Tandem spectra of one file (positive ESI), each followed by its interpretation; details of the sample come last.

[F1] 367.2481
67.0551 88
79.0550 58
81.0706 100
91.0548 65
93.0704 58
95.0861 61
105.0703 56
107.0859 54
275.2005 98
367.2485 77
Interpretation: Ion formula C21H35O5+; adduct and structure open. Collision energy 27.5.
Peaks:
  67.0551 = C5H7+
  79.0550 = C6H7+
  81.0706 = C6H9+
  91.0548 = C7H7+
  93.0704 = C7H9+
  95.0861 = C7H11+
  105.0703 = C8H9+
  107.0859 = C8H11+
  275.2005 = C18H27O2+ (C3H8O3 lost)
  367.2485 = C21H35O5+ (precursor)

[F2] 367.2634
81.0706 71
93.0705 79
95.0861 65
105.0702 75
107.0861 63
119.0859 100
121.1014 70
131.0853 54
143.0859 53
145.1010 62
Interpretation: Ion formula C25H35O2+; adduct and structure open. Collision energy 27.5.
Peaks:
  81.0706 = C6H9+
  93.0705 = C7H9+
  95.0861 = C7H11+
  105.0702 = C8H9+
  107.0861 = C8H11+
  119.0859 = C9H11+
  121.1014 = C9H13+
  131.0853 = C10H11+
  143.0859 = C11H11+
  145.1010 = C11H13+

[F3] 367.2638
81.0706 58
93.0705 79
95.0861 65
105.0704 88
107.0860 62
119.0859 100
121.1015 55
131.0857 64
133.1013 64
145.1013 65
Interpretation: Ion formula C25H35O2+; adduct and structure open. Collision energy 27.5.
Peaks:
  81.0706 = C6H9+
  93.0705 = C7H9+
  95.0861 = C7H11+
  105.0704 = C8H9+
  107.0860 = C8H11+
  119.0859 = C9H11+
  121.1015 = C9H13+
  131.0857 = C10H11+
  133.1013 = C10H13+
  145.1013 = C11H13+
Ranked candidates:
  CC(C=O)=CC=CC=C(C)C=CC=C(C)C=CC1C(C)=CC(O)CC1(C)C as [M+H]+: 0.19
  CC(C=O)=CC=CC=C(C)C=CC=C(C)C=CC1(O)C(C)(C)CCCC1(C)O as [M+H-H2O]+: 0.08
  not listed: 0.73

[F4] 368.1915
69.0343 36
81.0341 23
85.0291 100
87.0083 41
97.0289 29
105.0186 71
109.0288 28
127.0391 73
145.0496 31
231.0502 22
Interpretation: Likely formula C15H26O9 ([M+NH4]+, ion C15H30NO9+). Likely class: Fatty Acyls. Collision energy 27.5.
Peaks:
  69.0343 = C4H5O+
  81.0341 = C5H5O+
  85.0291 = C4H5O2+
  87.0083 = C3H3O3+
  97.0289 = C5H5O2+
  105.0186 = C3H5O4+
  109.0288 = C6H5O2+
  127.0391 = C6H7O3+
  145.0496 = C6H9O4+
Ranked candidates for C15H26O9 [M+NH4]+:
  CCCCCCOC1OC(COC(=O)CC(=O)O)C(O)C(O)C1O (in silico): 0.18
  not listed: 0.82

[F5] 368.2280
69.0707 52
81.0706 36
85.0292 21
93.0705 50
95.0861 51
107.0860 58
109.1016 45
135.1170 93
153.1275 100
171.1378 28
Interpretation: Level 3: related to the [M+NH4]+ ion of 2-(hydroxymethyl)-6-(6-hydroxy-6-methyl-3-propan-2-ylcyclohex-3-en-1-yl)oxyoxane-3,4,5-triol, CC(C)C1=CCC(C)(O)C(OC2OC(CO)C(O)C(O)C2O)C1, with +H2O (+18.0106 Da). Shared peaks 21, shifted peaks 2. Ion formula C16H34NO8+. The link is tentative. Collision energy 27.5.
Peaks:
  69.0707 = C5H9+
  81.0706 = C6H9+
  85.0292 = C4H5O2+
  93.0705 = C7H9+
  95.0861 = C7H11+
  107.0860 = C8H11+
  109.1016 = C8H13+
  135.1170 = C10H15+
  153.1275 = C10H17O+
  171.1378 = C10H19O2+

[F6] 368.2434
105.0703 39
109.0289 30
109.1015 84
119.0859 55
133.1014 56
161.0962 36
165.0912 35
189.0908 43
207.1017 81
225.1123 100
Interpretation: Likely formula C20H30O5 ([M+NH4]+, ion C20H34NO5+). Collision energy 27.5.
Peaks:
  105.0703 = C8H9+
  109.0289 = C6H5O2+
  109.1015 = C8H13+
  119.0859 = C9H11+
  133.1014 = C10H13+
  161.0962 = C11H13O+
  165.0912 = C10H13O2+
  189.0908 = C12H13O2+
  207.1017 = C12H15O3+
  225.1123 = C12H17O4+

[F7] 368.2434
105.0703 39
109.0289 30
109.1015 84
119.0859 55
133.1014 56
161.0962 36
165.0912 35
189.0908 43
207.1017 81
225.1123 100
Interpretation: Likely formula C20H30O5 ([M+NH4]+, ion C20H34NO5+). Collision energy 27.5.
Peaks:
  105.0703 = C8H9+
  109.0289 = C6H5O2+
  109.1015 = C8H13+
  119.0859 = C9H11+
  133.1014 = C10H13+
  161.0962 = C11H13O+
  165.0912 = C10H13O2+
  189.0908 = C12H13O2+
  207.1017 = C12H15O3+
  225.1123 = C12H17O4+

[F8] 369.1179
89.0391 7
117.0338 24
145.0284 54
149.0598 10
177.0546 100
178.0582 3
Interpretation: 4-Feruloylquinic acid, C17H20O9, [M+H]+, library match (level 2). SMILES COc1cc(C=CC(=O)OC2C(O)CC(O)(C(=O)O)CC2O)ccc1O Alternative with the same formula: 3-O-Feruloylquinic acid (COc1cc(C=CC(=O)OC2CC(O)(C(=O)O)CC(O)C2O)ccc1O). Collision energy 27.5.
Peaks:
  89.0391 = C7H5+
  117.0338 = C8H5O+
  145.0284 = C9H5O2+
  149.0598 = C9H9O2+
  177.0546 = C10H9O3+

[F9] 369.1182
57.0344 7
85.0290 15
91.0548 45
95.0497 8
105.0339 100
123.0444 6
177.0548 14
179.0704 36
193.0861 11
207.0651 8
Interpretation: Ion formula C17H21O9+; adduct and structure open. Collision energy 27.5.
Peaks:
  57.0344 = C3H5O+
  85.0290 = C4H5O2+
  91.0548 = C7H7+
  95.0497 = C6H7O+
  105.0339 = C7H5O+
  123.0444 = C7H7O2+
  177.0548 = C10H9O3+
  179.0704 = C10H11O3+
  193.0861 = C11H13O3+
  207.0651 = C11H11O4+

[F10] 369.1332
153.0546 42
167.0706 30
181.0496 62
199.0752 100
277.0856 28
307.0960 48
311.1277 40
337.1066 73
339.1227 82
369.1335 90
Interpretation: Ion formula C21H21O6+; adduct and structure open. Collision energy 27.5.
Peaks:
  153.0546 = C8H9O3+
  167.0706 = C9H11O3+
  181.0496 = C9H9O4+
  199.0752 = C13H11O2+
  277.0856 = C18H13O3+ (C3H8O3 lost)
  307.0960 = C19H15O4+ (C2H6O2 lost)
  311.1277 = C19H19O4+ (C2H2O2 lost)
  337.1066 = C20H17O5+ (CH4O lost)
  339.1227 = C20H19O5+ (CH2O lost)
  369.1335 = C21H21O6+ (precursor)

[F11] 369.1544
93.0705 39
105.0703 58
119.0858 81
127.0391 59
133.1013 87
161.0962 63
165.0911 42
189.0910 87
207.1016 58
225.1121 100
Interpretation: Ion formula C18H25O8+; adduct and structure open. Collision energy 27.5.
Peaks:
  93.0705 = C7H9+
  105.0703 = C8H9+
  119.0858 = C9H11+
  127.0391 = C6H7O3+
  133.1013 = C10H13+
  161.0962 = C11H13O+
  165.0911 = C10H13O2+
  189.0910 = C12H13O2+
  207.1016 = C12H15O3+
  225.1121 = C12H17O4+

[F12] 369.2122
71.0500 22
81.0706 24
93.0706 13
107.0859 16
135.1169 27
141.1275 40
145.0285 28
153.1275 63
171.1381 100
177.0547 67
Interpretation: Likely formula C16H32O9 ([M+H]+, ion C16H33O9+). Likely class: Fatty Acyls. Collision energy 27.5.
Peaks:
  71.0500 = C4H7O+
  81.0706 = C6H9+
  93.0706 = C7H9+
  107.0859 = C8H11+
  135.1169 = C10H15+
  141.1275 = C9H17O+
  145.0285 = C9H5O2+
  153.1275 = C10H17O+
  171.1381 = C10H19O2+
  177.0547 = C10H9O3+

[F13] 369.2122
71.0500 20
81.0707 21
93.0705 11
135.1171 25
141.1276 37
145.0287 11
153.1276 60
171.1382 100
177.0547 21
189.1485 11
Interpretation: Likely formula C16H32O9 ([M+H]+, ion C16H33O9+). Likely class: Fatty Acyls. Collision energy 27.5.
Peaks:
  71.0500 = C4H7O+
  81.0707 = C6H9+
  93.0705 = C7H9+
  135.1171 = C10H15+
  141.1276 = C9H17O+
  145.0287 = C9H5O2+
  153.1276 = C10H17O+
  171.1382 = C10H19O2+
  177.0547 = C10H9O3+
  189.1485 = C10H21O3+

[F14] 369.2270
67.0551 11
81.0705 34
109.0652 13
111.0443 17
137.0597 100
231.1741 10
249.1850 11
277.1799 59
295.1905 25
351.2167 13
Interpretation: Ion formula C20H33O6+; adduct and structure open. Collision energy 27.5.
Peaks:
  67.0551 = C5H7+
  81.0705 = C6H9+
  109.0652 = C7H9O+
  111.0443 = C6H7O2+
  137.0597 = C8H9O2+
  231.1741 = C16H23O+
  249.1850 = C16H25O2+
  277.1799 = C17H25O3+ (C3H8O3 lost)
  295.1905 = C17H27O4+ (C3H6O2 lost)
  351.2167 = C20H31O5+ (H2O lost)

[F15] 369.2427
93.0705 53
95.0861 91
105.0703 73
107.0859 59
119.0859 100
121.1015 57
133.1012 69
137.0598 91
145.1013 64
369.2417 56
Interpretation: Ion formula C24H33O3+; adduct and structure open. Collision energy 27.5.
Peaks:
  93.0705 = C7H9+
  95.0861 = C7H11+
  105.0703 = C8H9+
  107.0859 = C8H11+
  119.0859 = C9H11+
  121.1015 = C9H13+
  133.1012 = C10H13+
  137.0598 = C8H9O2+
  145.1013 = C11H13+
  369.2417 = C24H33O3+ (precursor)

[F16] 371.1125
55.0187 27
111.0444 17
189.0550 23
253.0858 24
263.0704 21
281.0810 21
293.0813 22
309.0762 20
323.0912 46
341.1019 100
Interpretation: Likely formula C20H18O7 ([M+H]+, ion C20H19O7+). Collision energy 27.5.
Peaks:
  55.0187 = C3H3O+
  111.0444 = C6H7O2+
  189.0550 = C11H9O3+
  253.0858 = C16H13O3+
  263.0704 = C17H11O3+
  281.0810 = C17H13O4+ (C3H6O3 lost)
  293.0813 = C18H13O4+ (C2H6O3 lost)
  309.0762 = C18H13O5+ (C2H6O2 lost)
  323.0912 = C19H15O5+ (CH4O2 lost)
  341.1019 = C19H17O6+ (CH2O lost)

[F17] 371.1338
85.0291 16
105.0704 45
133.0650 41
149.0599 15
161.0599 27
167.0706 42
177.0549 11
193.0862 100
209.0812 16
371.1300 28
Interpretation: Ion formula C17H23O9+; adduct and structure open. Collision energy 27.5.
Peaks:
  85.0291 = C4H5O2+
  105.0704 = C8H9+
  133.0650 = C9H9O+
  149.0599 = C9H9O2+
  161.0599 = C10H9O2+
  167.0706 = C9H11O3+
  177.0549 = C10H9O3+
  193.0862 = C11H13O3+
  209.0812 = C11H13O4+

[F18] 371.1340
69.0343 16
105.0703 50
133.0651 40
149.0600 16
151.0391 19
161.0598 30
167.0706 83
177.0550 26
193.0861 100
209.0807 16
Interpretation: Ion formula C17H23O9+; adduct and structure open. Collision energy 27.5.
Peaks:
  69.0343 = C4H5O+
  105.0703 = C8H9+
  133.0651 = C9H9O+
  149.0600 = C9H9O2+
  151.0391 = C8H7O3+
  161.0598 = C10H9O2+
  167.0706 = C9H11O3+
  177.0550 = C10H9O3+
  193.0861 = C11H13O3+
  209.0807 = C11H13O4+

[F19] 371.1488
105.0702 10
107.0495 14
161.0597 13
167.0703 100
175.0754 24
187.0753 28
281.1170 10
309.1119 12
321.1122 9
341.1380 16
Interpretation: Best ion formula, uncertain: C21H23O6+. Collision energy 27.5.
Peaks:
  105.0702 = C8H9+
  107.0495 = C7H7O+
  161.0597 = C10H9O2+
  167.0703 = C9H11O3+
  175.0754 = C11H11O2+
  187.0753 = C12H11O2+
  281.1170 = C18H17O3+ (C3H6O3 lost)
  309.1119 = C19H17O4+ (C2H6O2 lost)
  321.1122 = C20H17O4+ (CH6O2 lost)
  341.1380 = C20H21O5+ (CH2O lost)

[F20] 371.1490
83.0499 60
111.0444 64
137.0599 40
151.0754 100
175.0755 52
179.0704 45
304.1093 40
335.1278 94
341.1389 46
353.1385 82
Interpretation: Ion formula C21H23O6+; adduct and structure open. Collision energy 27.5.
Peaks:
  83.0499 = C5H7O+
  111.0444 = C6H7O2+
  137.0599 = C8H9O2+
  151.0754 = C9H11O2+
  175.0755 = C11H11O2+
  179.0704 = C10H11O3+
  304.1093 = C20H16O3+•
  335.1278 = C21H19O4+ (2 H2O lost)
  341.1389 = C20H21O5+ (CH2O lost)
  353.1385 = C21H21O5+ (H2O lost)

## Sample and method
Source given for the study: Solidago canadensis
MS platform: Q Exactive
Study: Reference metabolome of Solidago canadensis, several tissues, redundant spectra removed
